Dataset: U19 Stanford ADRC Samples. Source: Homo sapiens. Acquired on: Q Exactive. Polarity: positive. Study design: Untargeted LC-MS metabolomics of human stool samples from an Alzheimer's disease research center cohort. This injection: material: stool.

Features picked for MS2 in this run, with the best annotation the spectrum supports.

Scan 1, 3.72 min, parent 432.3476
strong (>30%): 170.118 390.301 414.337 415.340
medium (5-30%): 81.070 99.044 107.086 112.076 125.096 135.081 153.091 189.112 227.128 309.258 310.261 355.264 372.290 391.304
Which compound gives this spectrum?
C27H46NO3+; most likely C27H45NO3 as [M+H]+. No structure assigned. Class: Steroids and steroid derivatives.
Candidates for C27H45NO3 [M+H]+, with the chance of each: CC(C)NC(=O)CCC(C)C1CCC2C3CCC4CC(O)CCC4(C)C3CC(=O)C12C (17%); something else (83%)

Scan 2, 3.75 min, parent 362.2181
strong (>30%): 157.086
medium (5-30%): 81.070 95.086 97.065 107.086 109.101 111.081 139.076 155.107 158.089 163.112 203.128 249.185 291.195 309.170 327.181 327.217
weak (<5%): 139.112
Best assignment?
Fragment formulas: 249.185 C16H25O2+, 157.086 C8H13O3+, 139.076 C8H11O2+, 111.081 C7H11O+. C17H32NO7+; most likely C17H28O7 as [M+NH4]+. No structure assigned.
Candidates for C17H28O7 [M+NH4]+, with the chance of each: Monic acid A, CC(=CC(=O)O)CC1OCC(CC2OC2C(C)C(C)O)C(O)C1O (28%); something else (72%)

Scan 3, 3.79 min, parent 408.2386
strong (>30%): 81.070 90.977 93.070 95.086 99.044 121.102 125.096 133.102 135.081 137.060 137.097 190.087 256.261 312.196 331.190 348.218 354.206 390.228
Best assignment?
Main product ions: 331.190 C20H27O4+, 137.060 C8H9O2+, 95.086 C7H11+, 81.070 C6H9+. C22H34NO6+; most likely C22H33NO6 as [M+H]+. No structure assigned.
